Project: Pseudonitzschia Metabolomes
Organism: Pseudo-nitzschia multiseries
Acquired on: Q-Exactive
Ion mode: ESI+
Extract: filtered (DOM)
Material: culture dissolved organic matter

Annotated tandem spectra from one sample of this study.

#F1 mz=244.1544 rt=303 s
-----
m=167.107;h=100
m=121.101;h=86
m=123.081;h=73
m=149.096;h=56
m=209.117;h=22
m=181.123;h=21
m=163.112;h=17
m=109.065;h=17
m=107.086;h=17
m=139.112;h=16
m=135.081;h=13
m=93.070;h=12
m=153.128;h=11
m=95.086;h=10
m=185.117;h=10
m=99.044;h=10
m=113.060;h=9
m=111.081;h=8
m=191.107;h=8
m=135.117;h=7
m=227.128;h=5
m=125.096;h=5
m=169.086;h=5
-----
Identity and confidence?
Composition C12H22NO4+; not identified further. Confidence 1.00.
Peak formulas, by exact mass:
- 227.128 C12H19O4+ (loss of NH3)
- 209.117 C12H17O3+ (loss of H2O + NH3)
- 191.107 C12H15O2+ (loss of 2 H2O + NH3)
- 185.117 C10H17O3+ (loss of C2H5NO)
- 181.123 C11H17O2+ (loss of CH5NO2)
- 169.086 C9H13O3+ (loss of C3H9NO)
- 167.107 C10H15O2+ (loss of C2H7NO2)
- 163.112 C11H15O+ (loss of CH7NO3)
- 153.128 C10H17O+ (loss of C2H5NO3)
- 149.096 C10H13O+ (loss of C2H9NO3)
- 139.112 C9H15O+
- 135.117 C10H15+
- 135.081 C9H11O+
- 125.096 C8H13O+
- 123.081 C8H11O+
- 121.101 C9H13+
- 113.060 C6H9O2+
- 111.081 C7H11O+
- 109.065 C7H9O+
- 107.086 C8H11+
- 99.044 C5H7O2+
- 95.086 C7H11+
- 93.070 C7H9+

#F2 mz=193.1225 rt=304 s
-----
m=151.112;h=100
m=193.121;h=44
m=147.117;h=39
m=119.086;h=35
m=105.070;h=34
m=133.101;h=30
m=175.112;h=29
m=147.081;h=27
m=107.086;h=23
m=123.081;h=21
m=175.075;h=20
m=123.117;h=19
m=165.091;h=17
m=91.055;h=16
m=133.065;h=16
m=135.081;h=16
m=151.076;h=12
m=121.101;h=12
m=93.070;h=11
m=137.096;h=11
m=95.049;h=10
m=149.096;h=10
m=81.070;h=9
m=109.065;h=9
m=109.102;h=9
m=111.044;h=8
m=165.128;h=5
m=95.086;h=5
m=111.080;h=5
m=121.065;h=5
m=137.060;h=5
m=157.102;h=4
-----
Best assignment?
Composition C12H17O2+; not identified further. Confidence 1.00.
Peak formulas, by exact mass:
- 193.121 C12H17O2+ precursor
- 175.112 C12H15O+ (loss of H2O)
- 165.128 C11H17O+ (loss of CO)
- 165.091 C10H13O2+ (loss of C2H4)
- 157.102 C12H13+ (loss of 2 H2O)
- 151.112 C10H15O+ (loss of C2H2O)
- 151.076 C9H11O2+ (loss of C3H6)
- 149.096 C10H13O+ (loss of C2H4O)
- 147.117 C11H15+ (loss of CH2O2)
- 147.081 C10H11O+ (loss of C2H6O)
- 137.096 C9H13O+ (loss of C3H4O)
- 137.060 C8H9O2+ (loss of C4H8)
- 135.081 C9H11O+ (loss of C3H6O)
- 133.101 C10H13+ (loss of C2H4O2)
- 133.065 C9H9O+ (loss of C3H8O)
- 123.117 C9H15+ (loss of C3H2O2)
- 123.081 C8H11O+ (loss of C4H6O)
- 121.101 C9H13+ (loss of C3H4O2)
- 121.065 C8H9O+ (loss of C4H8O)
- 119.086 C9H11+ (loss of C3H6O2)
- 111.080 C7H11O+ (loss of C5H6O)
- 111.044 C6H7O2+ (loss of C6H10)
- 109.102 C8H13+ (loss of C4H4O2)
- 109.065 C7H9O+ (loss of C5H8O)
- 107.086 C8H11+ (loss of C4H6O2)
- 105.070 C8H9+ (loss of C4H8O2)
- 95.086 C7H11+ (loss of C5H6O2)
- 95.049 C6H7O+ (loss of C6H10O)
- 93.070 C7H9+
- 91.055 C7H7+
- 81.070 C6H9+

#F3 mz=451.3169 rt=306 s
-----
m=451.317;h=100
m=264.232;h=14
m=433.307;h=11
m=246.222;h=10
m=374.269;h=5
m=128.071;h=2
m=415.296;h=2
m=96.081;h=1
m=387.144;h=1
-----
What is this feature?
Composition C25H43N2O5+; not identified further. Confidence 0.98.
Peak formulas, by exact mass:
- 451.317 C25H43N2O5+ precursor
- 433.307 C25H41N2O4+ (loss of H2O)
- 415.296 C25H39N2O3+ (loss of 2 H2O)
- 374.269 C23H36NO3+ (loss of C2H7NO2)
- 264.232 C17H30NO+
- 246.222 C17H28N+
- 128.071 C6H10NO2+
- 96.081 C6H10N+

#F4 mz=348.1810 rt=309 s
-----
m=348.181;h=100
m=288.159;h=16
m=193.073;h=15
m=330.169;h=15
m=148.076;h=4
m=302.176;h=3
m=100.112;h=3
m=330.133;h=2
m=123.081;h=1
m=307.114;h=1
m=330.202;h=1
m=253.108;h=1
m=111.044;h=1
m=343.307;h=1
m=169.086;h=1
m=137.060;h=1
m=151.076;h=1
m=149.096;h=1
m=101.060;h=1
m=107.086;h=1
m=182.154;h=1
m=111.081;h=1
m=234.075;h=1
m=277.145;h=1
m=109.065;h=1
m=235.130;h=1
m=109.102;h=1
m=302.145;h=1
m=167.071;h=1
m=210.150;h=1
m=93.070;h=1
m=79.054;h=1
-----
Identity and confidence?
Likely formula C19H25NO5 ([M+H]+, ion C19H26NO5+). Confidence 0.73.
Peak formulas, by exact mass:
- 348.181 C19H26NO5+ precursor
- 330.169 C19H24NO4+ (loss of H2O)
- 302.176 C18H24NO3+ (loss of CH2O2)
- 288.159 C17H22NO3+ (loss of C2H4O2)
- 277.145 C16H21O4+ (loss of C3H5NO)
- 234.075 C12H12NO4+
- 193.073 C10H11NO3+•
- 182.154 C11H20NO+
- 169.086 C9H13O3+
- 167.071 C9H11O3+
- 151.076 C9H11O2+
- 149.096 C10H13O+
- 148.076 C9H10NO+
- 137.060 C8H9O2+
- 123.081 C8H11O+
- 111.081 C7H11O+
- 111.044 C6H7O2+
- 109.102 C8H13+
- 109.065 C7H9O+
- 107.086 C8H11+
- 101.060 C5H9O2+
- 100.112 C6H14N+
- 93.070 C7H9+
- 79.054 C6H7+

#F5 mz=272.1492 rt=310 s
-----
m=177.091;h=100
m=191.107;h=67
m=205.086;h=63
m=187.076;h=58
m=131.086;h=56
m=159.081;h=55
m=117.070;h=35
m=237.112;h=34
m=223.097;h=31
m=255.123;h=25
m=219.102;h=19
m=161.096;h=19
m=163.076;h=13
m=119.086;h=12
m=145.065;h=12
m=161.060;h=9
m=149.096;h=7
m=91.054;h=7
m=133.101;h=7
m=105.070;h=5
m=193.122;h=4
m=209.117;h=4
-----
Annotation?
Likely formula C13H18O5 ([M+NH4]+, ion C13H22NO5+). Confidence 1.00.
Peak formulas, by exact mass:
- 255.123 C13H19O5+ (loss of NH3)
- 237.112 C13H17O4+ (loss of H2O + NH3)
- 223.097 C12H15O4+ (loss of CH7NO)
- 219.102 C13H15O3+ (loss of 2 H2O + NH3)
- 209.117 C12H17O3+ (loss of CH5NO2)
- 205.086 C12H13O3+ (loss of CH9NO2)
- 193.122 C12H17O2+ (loss of CH5NO3)
- 191.107 C12H15O2+ (loss of CH7NO3)
- 187.076 C12H11O2+ (loss of CH11NO3)
- 177.091 C11H13O2+ (loss of C2H9NO3)
- 163.076 C10H11O2+
- 161.096 C11H13O+
- 161.060 C10H9O2+
- 159.081 C11H11O+
- 149.096 C10H13O+
- 145.065 C10H9O+
- 133.101 C10H13+
- 131.086 C10H11+
- 119.086 C9H11+
- 117.070 C9H9+
- 105.070 C8H9+
- 91.054 C7H7+

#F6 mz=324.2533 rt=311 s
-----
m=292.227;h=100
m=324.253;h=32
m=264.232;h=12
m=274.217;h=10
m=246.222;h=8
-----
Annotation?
Likely formula C19H33NO3 ([M+H]+, ion C19H34NO3+). Confidence 0.74.
Peak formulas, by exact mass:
- 324.253 C19H34NO3+ precursor
- 292.227 C18H30NO2+ (loss of CH4O)
- 274.217 C18H28NO+ (loss of CH6O2)
- 264.232 C17H30NO+ (loss of C2H4O2)
- 246.222 C17H28N+ (loss of C2H6O3)

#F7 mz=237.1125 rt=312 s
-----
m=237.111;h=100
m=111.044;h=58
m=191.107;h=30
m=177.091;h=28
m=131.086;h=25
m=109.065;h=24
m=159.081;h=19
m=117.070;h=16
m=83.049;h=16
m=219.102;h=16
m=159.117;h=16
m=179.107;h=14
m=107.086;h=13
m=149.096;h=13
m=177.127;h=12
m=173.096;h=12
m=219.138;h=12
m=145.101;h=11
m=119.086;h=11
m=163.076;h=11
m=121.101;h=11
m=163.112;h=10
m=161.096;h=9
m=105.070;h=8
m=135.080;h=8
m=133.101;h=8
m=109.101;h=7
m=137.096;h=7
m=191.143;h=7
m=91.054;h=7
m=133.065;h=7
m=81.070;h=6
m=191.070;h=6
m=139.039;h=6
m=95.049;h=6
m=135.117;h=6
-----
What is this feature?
No confident match or formula.

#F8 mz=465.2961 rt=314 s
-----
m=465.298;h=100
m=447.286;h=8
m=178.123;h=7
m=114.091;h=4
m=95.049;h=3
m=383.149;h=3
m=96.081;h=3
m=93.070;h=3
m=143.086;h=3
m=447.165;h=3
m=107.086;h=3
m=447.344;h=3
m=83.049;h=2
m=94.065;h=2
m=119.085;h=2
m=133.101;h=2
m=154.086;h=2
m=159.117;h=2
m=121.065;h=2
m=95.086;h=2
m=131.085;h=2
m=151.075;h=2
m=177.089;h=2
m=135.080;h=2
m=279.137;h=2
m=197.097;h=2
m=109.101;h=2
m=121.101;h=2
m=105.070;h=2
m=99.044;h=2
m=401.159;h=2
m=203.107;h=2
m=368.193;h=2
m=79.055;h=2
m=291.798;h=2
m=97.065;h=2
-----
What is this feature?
Ion formula probably C25H41N2O6+. Confidence 0.85.
Peak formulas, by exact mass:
- 465.298 C25H41N2O6+ precursor
- 447.286 C25H39N2O5+ (loss of H2O)
- 203.107 C13H15O2+
- 197.097 C14H13O+
- 178.123 C11H16NO+
- 159.117 C12H15+
- 154.086 C8H12NO2+
- 151.075 C9H11O2+
- 143.086 C11H11+
- 135.080 C9H11O+
- 133.101 C10H13+
- 131.085 C10H11+
- 121.101 C9H13+
- 121.065 C8H9O+
- 119.085 C9H11+
- 114.091 C6H12NO+
- 109.101 C8H13+
- 107.086 C8H11+
- 105.070 C8H9+
- 99.044 C5H7O2+
- 97.065 C6H9O+
- 96.081 C6H10N+
- 95.086 C7H11+
- 95.049 C6H7O+
- 94.065 C6H8N+
- 93.070 C7H9+
- 83.049 C5H7O+
- 79.055 C6H7+

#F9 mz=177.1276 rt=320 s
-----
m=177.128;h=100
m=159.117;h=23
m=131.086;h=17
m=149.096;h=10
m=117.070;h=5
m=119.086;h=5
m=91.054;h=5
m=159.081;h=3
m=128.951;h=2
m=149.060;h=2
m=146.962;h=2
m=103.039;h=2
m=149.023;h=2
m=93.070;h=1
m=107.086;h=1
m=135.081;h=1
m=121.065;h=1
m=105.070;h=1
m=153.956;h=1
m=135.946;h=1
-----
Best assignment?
Composition C12H17O+; not identified further. Confidence 1.00.
Peak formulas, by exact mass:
- 177.128 C12H17O+ precursor
- 159.117 C12H15+ (loss of H2O)
- 149.096 C10H13O+ (loss of C2H4)
- 135.081 C9H11O+ (loss of C3H6)
- 131.086 C10H11+ (loss of C2H6O)
- 121.065 C8H9O+ (loss of C4H8)
- 119.086 C9H11+ (loss of C3H6O)
- 117.070 C9H9+ (loss of C3H8O)
- 107.086 C8H11+ (loss of C4H6O)
- 105.070 C8H9+ (loss of C4H8O)
- 93.070 C7H9+ (loss of C5H8O)
- 91.054 C7H7+ (loss of C5H10O)

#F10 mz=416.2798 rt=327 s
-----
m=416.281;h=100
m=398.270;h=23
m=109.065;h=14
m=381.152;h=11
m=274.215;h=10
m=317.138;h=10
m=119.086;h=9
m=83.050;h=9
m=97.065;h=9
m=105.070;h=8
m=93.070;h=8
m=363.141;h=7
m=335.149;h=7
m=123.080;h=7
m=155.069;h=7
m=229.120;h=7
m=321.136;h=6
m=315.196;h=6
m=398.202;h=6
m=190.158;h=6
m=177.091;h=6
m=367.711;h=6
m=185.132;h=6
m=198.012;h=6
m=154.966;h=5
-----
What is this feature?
Composition C25H38NO4+; not identified further. Confidence 0.95.
Peak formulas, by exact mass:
- 416.281 C25H38NO4+ precursor
- 398.270 C25H36NO3+ (loss of H2O)
- 315.196 C20H27O3+
- 190.158 C13H20N+
- 185.132 C14H17+
- 177.091 C11H13O2+
- 123.080 C8H11O+
- 119.086 C9H11+
- 109.065 C7H9O+
- 105.070 C8H9+
- 97.065 C6H9O+
- 93.070 C7H9+
- 83.050 C5H7O+
Structure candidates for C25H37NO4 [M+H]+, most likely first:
- Phomacin C, CC1=CC2C=C(C)C(C)C3C(CC(C)C)NC(=O)C23C(=O)C=CC(O)CC(CO)C1, p=7%
- Salmeterol, OCc1cc(C(O)CNCCCCCCOCCCCc2ccccc2)ccc1O, p=4%
- none of these, p=89%

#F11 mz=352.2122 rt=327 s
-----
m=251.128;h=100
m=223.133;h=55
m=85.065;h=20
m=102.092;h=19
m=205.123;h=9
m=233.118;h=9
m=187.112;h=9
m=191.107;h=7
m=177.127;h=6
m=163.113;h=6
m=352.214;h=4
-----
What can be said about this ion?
Composition C19H30NO5+; not identified further. Confidence 1.00.
Peak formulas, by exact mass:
- 352.214 C19H30NO5+ precursor
- 251.128 C14H19O4+
- 233.118 C14H17O3+
- 223.133 C13H19O3+
- 205.123 C13H17O2+
- 191.107 C12H15O2+
- 187.112 C13H15O+
- 177.127 C12H17O+
- 163.113 C11H15O+
- 85.065 C5H9O+

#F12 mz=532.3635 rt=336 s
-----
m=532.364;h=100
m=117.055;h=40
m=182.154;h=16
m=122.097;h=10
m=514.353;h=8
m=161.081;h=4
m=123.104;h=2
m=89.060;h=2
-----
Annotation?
Ion formula probably C31H50NO6+. Another ion of the same compound would help confirm this. Confidence 0.70.
Peak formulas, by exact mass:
- 532.364 C31H50NO6+ precursor
- 514.353 C31H48NO5+ (loss of H2O)
- 182.154 C11H20NO+
- 161.081 C7H13O4+
- 122.097 C8H12N+
- 117.055 C5H9O3+
